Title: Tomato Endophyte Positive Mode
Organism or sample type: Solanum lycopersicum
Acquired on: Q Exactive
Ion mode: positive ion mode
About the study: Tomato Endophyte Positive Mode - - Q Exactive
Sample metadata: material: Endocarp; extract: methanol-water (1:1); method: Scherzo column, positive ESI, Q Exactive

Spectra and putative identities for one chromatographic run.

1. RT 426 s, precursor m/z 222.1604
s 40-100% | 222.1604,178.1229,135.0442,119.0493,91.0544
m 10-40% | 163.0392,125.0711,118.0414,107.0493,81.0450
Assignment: The ion is C12H20N3O+. This ion alone may not settle the call.
Fragment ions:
81.0450 C4H5N2+
91.0544 C7H7+
107.0493 C7H7O+
118.0414 C8H6O+•
119.0493 C8H7O+
125.0711 C6H9N2O+ (loss of C6H11N)
178.1229 C11H16NO+ (loss of CH4N2)
222.1604 precursor

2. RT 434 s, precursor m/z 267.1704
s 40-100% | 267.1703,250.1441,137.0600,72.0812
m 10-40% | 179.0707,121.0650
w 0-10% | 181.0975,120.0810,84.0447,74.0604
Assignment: C14H23N2O3+; most likely C14H22N2O3 as [M+H]+. No structure assigned.
Fragment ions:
72.0812 C4H10N+
74.0604 C3H8NO+
84.0447 C4H6NO+
120.0810 C8H10N+
121.0650 C8H9O+
137.0600 C8H9O2+
179.0707 C10H11O3+ (loss of C4H12N2)
181.0975 C9H13N2O2+ (loss of C5H10O)
250.1441 C14H20NO3+ (loss of NH3)
267.1703 precursor
Chance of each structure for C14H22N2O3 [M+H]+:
COc1cc(CCC(=O)NCCCCN)ccc1O: 0.58
not listed: 0.42

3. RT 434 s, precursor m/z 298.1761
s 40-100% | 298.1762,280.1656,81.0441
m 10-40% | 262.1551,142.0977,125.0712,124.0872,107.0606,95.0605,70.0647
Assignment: C14H24N3O4+; most likely C14H23N3O4 as [M+H]+. No structure assigned.
Fragment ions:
70.0647 C4H8N+
81.0441 C4H5N2+
95.0605 C5H7N2+
107.0606 C6H7N2+
124.0872 C6H10N3+
125.0712 C6H9N2O+
142.0977 C6H12N3O+
262.1551 C14H20N3O2+ (loss of 2 H2O)
280.1656 C14H22N3O3+ (loss of H2O)
298.1762 precursor
Chance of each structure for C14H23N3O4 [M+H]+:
O=C(O)CCCCCCC(=O)NC(CO)Cc1cnc[nH]1 (in silico): 0.17
not listed: 0.83

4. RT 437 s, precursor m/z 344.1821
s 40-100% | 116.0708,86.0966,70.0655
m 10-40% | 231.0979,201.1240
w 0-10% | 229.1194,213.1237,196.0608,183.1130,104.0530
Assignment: C15H26N3O6+; most likely C15H25N3O6 as [M+H]+. No structure assigned. Class: Polypeptides.
Fragment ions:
70.0655 C4H8N+
86.0966 C5H12N+
116.0708 C5H10NO2+
183.1130 C9H15N2O2+
196.0608 C9H10NO4+
201.1240 C9H17N2O3+
213.1237 C10H17N2O3+
229.1194 C10H17N2O4+
231.0979 C9H15N2O5+
Chance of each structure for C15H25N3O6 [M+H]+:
Ile-Asp-Pro, CCC(C)C(N)C(=O)NC(CC(=O)O)C(=O)N1CCCC1C(=O)O: 0.49
Leu-Asp-Pro, CC(C)CC(N)C(=O)NC(CC(=O)O)C(=O)N1CCCC1C(=O)O: 0.11
not listed: 0.40

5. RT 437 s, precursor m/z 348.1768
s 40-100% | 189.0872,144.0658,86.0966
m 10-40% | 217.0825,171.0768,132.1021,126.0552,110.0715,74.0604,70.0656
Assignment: C14H26N3O7+; most likely C14H25N3O7 as [M+H]+. No structure assigned.
Fragment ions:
70.0656 C4H8N+
74.0604 C3H8NO+
86.0966 C5H12N+
110.0715 C5H8N3+
126.0552 C6H8NO2+
132.1021 C6H14NO2+
144.0658 C6H10NO3+
171.0768 C7H11N2O3+
189.0872 C7H13N2O4+
217.0825 C8H13N2O5+

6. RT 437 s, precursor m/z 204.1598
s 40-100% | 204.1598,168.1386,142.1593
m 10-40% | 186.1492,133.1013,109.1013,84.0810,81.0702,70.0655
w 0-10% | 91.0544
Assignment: The ion is C10H22NO3+.
Fragment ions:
70.0655 C4H8N+
81.0702 C6H9+
84.0810 C5H10N+
91.0544 C7H7+
109.1013 C8H13+ (loss of C2H9NO3)
133.1013 C10H13+ (loss of H9NO3)
142.1593 C9H20N+ (loss of CH2O3)
168.1386 C10H18NO+ (loss of 2 H2O)
186.1492 C10H20NO2+ (loss of H2O)
204.1598 precursor

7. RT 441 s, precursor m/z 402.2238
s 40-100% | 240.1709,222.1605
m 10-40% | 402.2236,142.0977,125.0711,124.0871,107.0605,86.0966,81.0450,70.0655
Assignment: C18H32N3O7+; most likely C18H31N3O7 as [M+H]+. No structure assigned.
Fragment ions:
70.0655 C4H8N+
81.0450 C4H5N2+
86.0966 C5H12N+
107.0605 C6H7N2+
124.0871 C6H10N3+
125.0711 C6H9N2O+
142.0977 C6H12N3O+
222.1605 C12H20N3O+
240.1709 C12H22N3O2+
402.2236 precursor
Chance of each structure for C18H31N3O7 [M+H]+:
CCCCCC(=O)NC(COC1OC(CO)C(O)C(O)C1O)Cc1cnc[nH]1 (in silico): 0.21
not listed: 0.79

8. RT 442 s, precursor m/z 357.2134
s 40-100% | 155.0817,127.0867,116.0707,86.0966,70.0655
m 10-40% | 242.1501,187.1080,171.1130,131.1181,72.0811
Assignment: C16H29N4O5+; most likely C16H28N4O5 as [M+H]+. No structure assigned.
Fragment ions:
70.0655 C4H8N+
72.0811 C4H10N+
86.0966 C5H12N+
116.0707 C5H10NO2+
127.0867 C6H11N2O+
131.1181 C6H15N2O+
155.0817 C7H11N2O2+
171.1130 C8H15N2O2+
187.1080 C8H15N2O3+
242.1501 C11H20N3O3+
Chance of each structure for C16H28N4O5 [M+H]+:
CCC(C)C(NC(=O)CNC(=O)C1CCCN1)C(=O)NC(C)C(=O)O (in silico): 0.08
CC(C)CC(NC(=O)CNC(=O)C1CCCN1)C(=O)NC(C)C(=O)O (in silico): 0.03
not listed: 0.89

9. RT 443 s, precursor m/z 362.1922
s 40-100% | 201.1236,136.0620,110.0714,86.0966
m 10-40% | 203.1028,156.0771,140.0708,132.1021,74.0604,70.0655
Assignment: C15H28N3O7+; most likely C15H27N3O7 as [M+H]+. No structure assigned.
Fragment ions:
70.0655 C4H8N+
74.0604 C3H8NO+
86.0966 C5H12N+
110.0714 C5H8N3+
132.1021 C6H14NO2+
140.0708 C7H10NO2+
156.0771 C6H10N3O2+
201.1236 C9H17N2O3+
203.1028 C8H15N2O4+

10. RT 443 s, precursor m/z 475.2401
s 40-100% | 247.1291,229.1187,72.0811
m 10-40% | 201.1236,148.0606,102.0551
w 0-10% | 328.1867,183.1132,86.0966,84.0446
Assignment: C20H35N4O9+; most likely C20H34N4O9 as [M+H]+. No structure assigned.
Fragment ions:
72.0811 C4H10N+
84.0446 C4H6NO+
86.0966 C5H12N+
102.0551 C4H8NO2+
148.0606 C5H10NO4+
183.1132 C9H15N2O2+
201.1236 C9H17N2O3+
229.1187 C10H17N2O4+
247.1291 C10H19N2O5+
328.1867 C15H26N3O5+
Chance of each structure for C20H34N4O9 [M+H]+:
CC(C)C(NC(=O)C(N)CCC(=O)O)C(=O)NC(C(=O)NC(CCC(=O)O)C(=O)O)C(C)C (in silico): 0.20
not listed: 0.80

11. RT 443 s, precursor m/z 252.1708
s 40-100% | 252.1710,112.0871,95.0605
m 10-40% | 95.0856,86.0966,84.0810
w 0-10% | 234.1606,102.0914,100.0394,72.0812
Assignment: C13H22N3O2+; most likely C13H21N3O2 as [M+H]+. No structure assigned.
Fragment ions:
72.0812 C4H10N+
84.0810 C5H10N+
86.0966 C5H12N+
95.0605 C5H7N2+
95.0856 C7H11+
100.0394 C4H6NO2+
102.0914 C5H12NO+
112.0871 C5H10N3+
234.1606 C13H20N3O+ (loss of H2O)
252.1710 precursor

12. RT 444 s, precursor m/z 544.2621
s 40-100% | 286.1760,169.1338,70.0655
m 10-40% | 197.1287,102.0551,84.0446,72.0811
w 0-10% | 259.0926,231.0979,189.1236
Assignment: C23H38N5O10+; most likely C23H37N5O10 as [M+H]+. No structure assigned.
Fragment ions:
70.0655 C4H8N+
72.0811 C4H10N+
84.0446 C4H6NO+
102.0551 C4H8NO2+
169.1338 C9H17N2O+
189.1236 C8H17N2O3+
197.1287 C10H17N2O2+
231.0979 C9H15N2O5+
259.0926 C10H15N2O6+
286.1760 C13H24N3O4+
Chance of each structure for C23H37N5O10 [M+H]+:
CC(NC(=O)C(NC(=O)C1CCCN1C(=O)C(CCC(=O)O)NC(=O)C(N)CCC(=O)O)C(C)C)C(=O)O (in silico): 0.12
not listed: 0.88

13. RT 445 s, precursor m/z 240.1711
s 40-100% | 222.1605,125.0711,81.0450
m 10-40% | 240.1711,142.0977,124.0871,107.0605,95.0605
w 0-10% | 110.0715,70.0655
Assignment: The ion is C12H22N3O2+.
Fragment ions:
70.0655 C4H8N+
81.0450 C4H5N2+
95.0605 C5H7N2+
107.0605 C6H7N2+
110.0715 C5H8N3+
124.0871 C6H10N3+
125.0711 C6H9N2O+
142.0977 C6H12N3O+ (loss of C6H10O)
222.1605 C12H20N3O+ (loss of H2O)
240.1711 precursor

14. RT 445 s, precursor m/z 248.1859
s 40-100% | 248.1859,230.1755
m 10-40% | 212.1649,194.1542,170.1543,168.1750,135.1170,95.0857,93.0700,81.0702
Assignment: C12H26NO4+; most likely C12H25NO4 as [M+H]+. No structure assigned.
Fragment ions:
81.0702 C6H9+
93.0700 C7H9+
95.0857 C7H11+
135.1170 C10H15+
168.1750 C11H22N+ (loss of CH4O4)
170.1543 C10H20NO+ (loss of C2H6O3)
194.1542 C12H20NO+ (loss of 3 H2O)
212.1649 C12H22NO2+ (loss of 2 H2O)
230.1755 C12H24NO3+ (loss of H2O)
248.1859 precursor

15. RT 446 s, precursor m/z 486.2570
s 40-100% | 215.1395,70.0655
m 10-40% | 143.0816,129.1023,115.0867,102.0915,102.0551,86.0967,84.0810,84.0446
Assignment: C21H36N5O8+; most likely C21H35N5O8 as [M+H]+. No structure assigned.
Fragment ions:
70.0655 C4H8N+
84.0446 C4H6NO+
84.0810 C5H10N+
86.0967 C5H12N+
102.0551 C4H8NO2+
102.0915 C5H12NO+
115.0867 C5H11N2O+
129.1023 C6H13N2O+
143.0816 C6H11N2O2+
215.1395 C10H19N2O3+
Chance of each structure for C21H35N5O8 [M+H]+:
CC(N)C(=O)NC(C)C(=O)NC(CCC(=O)O)C(=O)N1CCCC1C(=O)NC(C(=O)O)C(C)C (in silico): 0.17
not listed: 0.83

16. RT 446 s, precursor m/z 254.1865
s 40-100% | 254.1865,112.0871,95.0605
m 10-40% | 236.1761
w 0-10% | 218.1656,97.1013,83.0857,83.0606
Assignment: The ion is C13H24N3O2+.
Fragment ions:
95.0605 C5H7N2+
112.0871 C5H10N3+
218.1656 C13H20N3+ (loss of 2 H2O)
236.1761 C13H22N3O+ (loss of H2O)
254.1865 precursor

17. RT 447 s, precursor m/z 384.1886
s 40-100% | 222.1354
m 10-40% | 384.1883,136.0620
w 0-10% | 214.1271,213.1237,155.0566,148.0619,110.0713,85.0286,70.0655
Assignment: C16H26N5O6+; most likely C16H25N5O6 as [M+H]+. No structure assigned.
Fragment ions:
70.0655 C4H8N+
136.0620 C5H6N5+
222.1354 C10H16N5O+
384.1883 precursor
Chance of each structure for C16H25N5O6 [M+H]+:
Dihydrozeatin O-Glucoside, CC(CCNc1ncnc2[nH]cnc12)COC1OC(CO)C(O)C(O)C1O: 0.22
Dihydrozeatin-9-glucoside, CC(CO)CCNc1ncnc2c1ncn2C1OC(CO)C(O)C(O)C1O: 0.20
dihydrozeatin-7-N-glucose, CC(CO)CCNc1ncnc2ncn(C3OC(CO)C(O)C(O)C3O)c12: 0.19
not listed: 0.39

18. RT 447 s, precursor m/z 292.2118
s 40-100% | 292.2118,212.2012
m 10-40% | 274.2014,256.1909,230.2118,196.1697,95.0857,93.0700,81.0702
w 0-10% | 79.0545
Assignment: Best ion formula, uncertain: C14H30NO5+. This ion alone may not settle the call.
Fragment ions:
79.0545 C6H7+
81.0702 C6H9+
93.0700 C7H9+
95.0857 C7H11+
196.1697 C12H22NO+ (loss of C2H8O4)
212.2012 C13H26NO+ (loss of CH4O4)
230.2118 C13H28NO2+ (loss of CH2O3)
256.1909 C14H26NO3+ (loss of 2 H2O)
274.2014 C14H28NO4+ (loss of H2O)
292.2118 precursor

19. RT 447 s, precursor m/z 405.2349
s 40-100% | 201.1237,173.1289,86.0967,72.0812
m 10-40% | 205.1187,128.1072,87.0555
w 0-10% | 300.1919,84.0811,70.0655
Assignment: C17H33N4O7+; most likely C17H32N4O7 as [M+H]+. No structure assigned.
Fragment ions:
70.0655 C4H8N+
72.0812 C4H10N+
84.0811 C5H10N+
86.0967 C5H12N+
87.0555 C3H7N2O+
128.1072 C7H14NO+
173.1289 C8H17N2O2+
201.1237 C9H17N2O3+
205.1187 C8H17N2O4+
300.1919 C14H26N3O4+
Chance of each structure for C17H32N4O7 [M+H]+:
CC(C)CC(NC(=O)C(N)CO)C(=O)NC(C(=O)NC(CO)C(=O)O)C(C)C (in silico): 0.11
not listed: 0.89

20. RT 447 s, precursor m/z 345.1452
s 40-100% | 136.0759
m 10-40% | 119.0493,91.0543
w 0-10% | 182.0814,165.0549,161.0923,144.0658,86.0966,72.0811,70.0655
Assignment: Putatively Tyr-Tyr (C18H20N2O5, [M+H]+): c1(O)ccc(CC(N)C(O)=NC(Cc2ccc(O)cc2)C(=O)O)cc1.
Fragment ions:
91.0543 C7H7+ benzyl/tropylium
119.0493 C8H7O+
136.0759 C8H10NO+ tyrosine immonium
165.0549 C9H9O3+
182.0814 C9H12NO3+
